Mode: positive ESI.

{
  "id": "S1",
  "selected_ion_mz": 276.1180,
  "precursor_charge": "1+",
  "msms": {"56.050": [15, "C3H6N+"], "84.045": [100, "C4H6NO+"], "101.072": [11, "C4H9N2O+"], "130.050": [95, "C5H8NO3+"], "147.076": [83, "C5H11N2O3+"], "196.061": 3, "213.087": [5, "C9H13N2O4+ (CH5NO2 lost)"], "241.081": 4, "259.092": 4, "276.119": [16, "precursor"]}
}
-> The ion is C10H18N3O6+. Likely class: Carboxylic acids and derivatives. Estimated probability 1.00. RT 11.9 min.

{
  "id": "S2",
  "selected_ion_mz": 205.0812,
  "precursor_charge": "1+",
  "msms": {"56.050": [14, "C3H6N+"], "62.090": 4, "64.091": 5, "76.040": [63, "C2H6NO2+"], "84.045": [100, "C4H6NO+"], "130.050": [72, "C5H8NO3+ (C2H5NO2 lost)"], "133.992": 6, "142.050": [34, "C6H8NO3+ (CH5NO2 lost)"], "188.055": [26, "C7H10NO5+ (NH3 lost)"], "205.081": [12, "precursor"]}
}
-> [M+H]+, C7H12N2O5, NC(CCC(=O)NCC(=O)O)C(=O)O, Glutamylglycine [level 2]. Compound class: Carboxylic acids and derivatives. RT 11.9 min.

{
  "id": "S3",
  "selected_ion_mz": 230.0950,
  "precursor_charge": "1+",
  "msms": {"60.063": 8, "60.081": [62, "C3H10N+ protonated trimethylamine"], "67.042": 13, "68.050": [20, "C4H6N+"], "69.058": 28, "69.892": 7, "127.033": [100, "C5H7N2S+"], "186.106": [86, "C8H16N3S+ (CO2 lost)"], "215.129": 20, "230.095": [33, "precursor"]}
}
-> Ergothioneine, C9H16N3O2S, [M]+, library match (level 2). SMILES C[N+](C)(C)C(Cc1c[nH]c(=S)[nH]1)C(=O)O. Compound class: Organic acids and derivatives > Carboxylic acids and derivatives. RT 11.9 min.

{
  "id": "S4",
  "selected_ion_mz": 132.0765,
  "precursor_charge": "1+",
  "msms": {"57.946": 3, "58.066": [3, "C3H8N+ (CH2N2O2 lost)"], "68.050": 25, "69.893": 5, "86.061": 40, "87.055": [6, "C3H7N2O+ (CH3NO lost)"], "90.055": [100, "C3H8NO2+ (CH2N2 lost)"], "114.066": [5, "C4H8N3O+ (H2O lost)"], "132.077": [37, "precursor"]}
}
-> [M+H]+, C4H9N3O2, CN(CC(=O)O)C(=N)N, Creatine [level 2]. (Carboxylic acids and derivatives). RT 11.9 min.

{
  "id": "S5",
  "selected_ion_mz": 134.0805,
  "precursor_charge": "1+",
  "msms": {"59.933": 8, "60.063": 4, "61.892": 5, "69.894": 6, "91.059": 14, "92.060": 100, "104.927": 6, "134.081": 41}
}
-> Unknown. RT 12.0 min.

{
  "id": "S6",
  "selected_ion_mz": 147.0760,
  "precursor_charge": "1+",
  "msms": {"54.917": 5, "56.050": [10, "C3H6N+ (C2H5NO3 lost)"], "64.093": 5, "69.893": 7, "84.045": [100, "C4H6NO+ (CH5NO2 lost)"], "130.050": [38, "C5H8NO3+ (NH3 lost)"]}
}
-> C5H10N2O3, seen as [M+H]+; assigned to Glutamine, NC(=O)CCC(N)C(=O)O. Likely class: Carboxylic acids and derivatives. Estimated probability 0.92. RT 12.1 min.
Ranked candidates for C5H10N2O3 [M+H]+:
- Glutamine, NC(=O)CCC(N)C(=O)O (0.92)
- other (0.08)

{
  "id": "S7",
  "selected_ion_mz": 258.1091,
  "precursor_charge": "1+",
  "msms": {"56.050": [3, "C3H6N+"], "60.081": [14, "C3H10N+"], "71.074": 9, "86.097": [21, "C5H12N+"], "98.985": [12, "H4O4P+"], "104.107": [100, "C5H14NO+"], "125.000": [16, "C2H6O4P+"], "184.074": [7, "C5H15NO4P+ (C3H6O2 lost)"], "213.059": 4, "258.110": [30, "precursor"]}
}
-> Neutral formula C8H20NO6P ([M+H]+); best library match Glycero-3-phosphocholine, SMILES C[N+](C)(C)CCOP(=O)([O-])OCC(O)CO. Class: Glycerophospholipids. RT 12.6 min.

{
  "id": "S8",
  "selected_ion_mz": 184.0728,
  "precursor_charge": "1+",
  "msms": {"60.081": [21, "C3H10N+ protonated trimethylamine"], "64.091": 16, "69.894": 16, "71.073": 16, "86.097": [52, "C5H12N+ (H3PO4 lost)"], "98.984": [28, "H4O4P+ (C5H11N lost)"], "125.000": [24, "C2H6O4P+ (C3H9N lost)"], "141.106": 10, "169.920": 10, "184.073": [100, "precursor"]}
}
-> C5H15NO4P, seen as [M]+; assigned to Phosphocholine, C[N+](C)(C)CCOP(=O)([O-])O. Estimated probability 0.94. RT 12.6 min.
Ranked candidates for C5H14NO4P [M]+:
- Phosphocholine, C[N+](C)(C)CCOP(=O)([O-])O (0.94)
- other (0.06)

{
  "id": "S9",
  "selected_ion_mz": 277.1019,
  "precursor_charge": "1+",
  "msms": {"56.050": [18, "C3H6N+"], "84.045": [100, "C4H6NO+"], "85.029": [5, "C4H5O2+"], "102.055": [24, "C4H8NO2+ from *CCC(N)C(=O)O"], "130.050": [44, "C5H8NO3+ from *C(=O)CCC(N)C(=O)O"], "148.060": [74, "C5H10NO4+ from *NC(CCC(=O)O)C(=O)O"], "168.065": [4, "C8H10NO3+"], "214.071": [9, "C9H12NO5+ (CH5NO2 lost)"], "260.076": [9, "C10H14NO7+ (NH3 lost)"], "277.103": [22, "precursor"]}
}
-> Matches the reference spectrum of .gamma.-Glutamyl-L-glutamic Acid. Formula C10H16N2O7, ion [M+H]+, structure NC(CCC(=O)NC(CCC(=O)O)C(=O)O)C(=O)O. Belongs to Carboxylic acids and derivatives. RT 12.8 min.

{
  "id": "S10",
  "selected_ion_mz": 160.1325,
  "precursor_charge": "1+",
  "msms": {"55.055": [35, "C4H7+"], "58.066": [3, "C3H8N+"], "59.050": [9, "C3H7O+"], "60.081": [47, "C3H10N+"], "69.893": 2, "69.931": 1, "83.050": [8, "C5H7O+ (C3H11NO lost)"], "101.060": [35, "C5H9O2+ (C3H9N lost)"], "133.992": 2, "160.133": [100, "precursor"]}
}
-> The ion is C8H18NO2+. Estimated probability 1.00. RT 13.0 min.

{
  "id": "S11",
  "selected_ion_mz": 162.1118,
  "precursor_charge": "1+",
  "msms": {"58.989": 6, "59.052": 7, "60.081": [36, "C3H10N+"], "62.979": 8, "69.894": 9, "85.029": [9, "C4H5O2+ (C3H11NO lost)"], "102.092": [10, "C5H12NO+ (C2H4O2 lost)"], "103.039": [19, "C4H7O3+ (C3H9N lost)"], "162.112": [100, "precursor"]}
}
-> The ion is C7H16NO3+. Estimated probability 1.00. RT 13.1 min.

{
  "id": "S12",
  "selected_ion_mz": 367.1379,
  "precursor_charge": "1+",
  "msms": {"60.968": 13, "86.097": [26, "C5H12N+"], "104.107": [61, "C5H14NO+"], "125.000": [20, "C2H6O4P+"], "184.073": [100, "C5H15NO4P+"], "256.721": 12, "353.846": 15, "367.137": [31, "precursor"]}
}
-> The ion is C10H29N2O8P2+. Another ion of the same compound would help confirm this. Estimated probability 0.98. RT 13.6 min.

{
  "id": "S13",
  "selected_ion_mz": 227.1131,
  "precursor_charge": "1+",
  "msms": {"83.061": [20, "C4H7N2+ from *Cc1c[nH]cn1"], "93.045": [13, "C5H5N2+"], "95.061": [11, "C5H7N2+"], "110.072": [100, "C5H8N3+ histidine immonium"], "156.077": [56, "C6H10N3O2+ from *NC(Cc1c[nH]cn1)C(=O)O"], "181.108": [18, "C8H13N4O+ (CH2O2 lost)"], "210.087": [32, "C9H12N3O3+ (NH3 lost)"], "213.834": 12, "213.860": 16, "227.114": [14, "precursor"]}
}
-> Neutral formula C9H14N4O3 ([M+H]+); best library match Carnosine, SMILES NCCC(=O)NC(Cc1c[nH]cn1)C(=O)O. (Peptidomimetics). RT 13.8 min.

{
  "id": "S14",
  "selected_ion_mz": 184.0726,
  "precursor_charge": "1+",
  "msms": {"56.050": [4, "C3H6N+"], "58.066": [3, "C3H8N+"], "60.081": [17, "C3H10N+"], "69.892": 2, "71.074": 17, "86.097": [52, "C5H12N+ (H3PO4 lost)"], "98.985": [23, "H4O4P+ (C5H11N lost)"], "104.107": 2, "125.000": [24, "C2H6O4P+ (C3H9N lost)"], "184.073": [100, "precursor"]}
}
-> The ion is C5H15NO4P+. Estimated probability 1.00. RT 13.9 min.

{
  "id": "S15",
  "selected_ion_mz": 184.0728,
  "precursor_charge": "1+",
  "msms": {"58.066": [6, "C3H8N+"], "60.081": [18, "C3H10N+"], "62.089": 5, "69.895": 7, "71.074": 12, "86.097": [60, "C5H12N+ (H3PO4 lost)"], "98.984": [23, "H4O4P+ (C5H11N lost)"], "121.932": 4, "125.000": [32, "C2H6O4P+ (C3H9N lost)"], "184.073": [100, "precursor"]}
}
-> The ion is C5H15NO4P+. Estimated probability 1.00. RT 15.2 min.

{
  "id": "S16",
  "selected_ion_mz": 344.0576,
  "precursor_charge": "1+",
  "msms": {"69.893": 7, "133.999": 7, "152.032": [6, "C5H7NNaO3+"], "170.042": [26, "C5H9NNaO4+"], "215.017": [18, "C6H8NaO7+"], "267.168": 6, "316.854": 7, "344.058": [100, "precursor"]}
}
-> C11H15NNaO10+; most likely C11H15NO10 as [M+Na]+. No structure assigned. Likely class: Carboxylic acids and derivatives. Estimated probability 0.91. RT 15.6 min.
Ranked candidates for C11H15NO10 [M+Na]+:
- O=C(O)CCC(NC(=O)CC(O)(CC(=O)O)C(=O)O)C(=O)O (0.16)
- O=C(O)CCC(NC(=O)C(O)(CC(=O)O)CC(=O)O)C(=O)O (0.05)
- NC(CCC(=O)OC(CC(=O)O)(CC(=O)O)C(=O)O)C(=O)O (0.05)
- NC(CCC(=O)O)C(=O)OC(CC(=O)O)(CC(=O)O)C(=O)O (0.04)
- other (0.70)

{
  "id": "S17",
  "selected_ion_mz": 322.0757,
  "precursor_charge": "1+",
  "msms": {"56.050": [57, "C3H6N+"], "68.998": [25, "C3HO2+"], "84.045": [100, "C4H6NO+"], "130.050": [20, "C5H8NO3+"], "194.045": [48, "C9H8NO4+"], "212.055": [54, "C9H10NO5+"], "240.049": 40, "258.061": [69, "C10H12NO7+ (CH2O2 + H2O lost)"], "276.070": 48, "304.065": 22}
}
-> C11H16NO10+; most likely C11H15NO10 as [M+H]+. No structure assigned. Likely class: Carboxylic acids and derivatives. Estimated probability 0.96. RT 15.6 min.
Ranked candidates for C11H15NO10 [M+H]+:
- O=C(O)CCC(NC(=O)CC(O)(CC(=O)O)C(=O)O)C(=O)O (0.37)
- O=C(O)CCC(NC(=O)C(O)(CC(=O)O)CC(=O)O)C(=O)O (0.11)
- NC(CCC(=O)O)C(=O)OC(CC(=O)O)(CC(=O)O)C(=O)O (0.06)
- other (0.46)

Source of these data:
Sample origin: Mus musculus
MS platform: Thermo Q Exactive Orbitrap
Treatment: vehicle (PBS)
Time: postnatal day 17
Strain: C57BL/6J
Material: retina
Health: oxygen-induced retinopathy
Run details: chromatography: HILIC; SeQuant ZIC-pHILIC (150 x 2.1mm, 5um)
Title: Exogenous L-serine supply protects against retinopathy of prematurity in a murine model
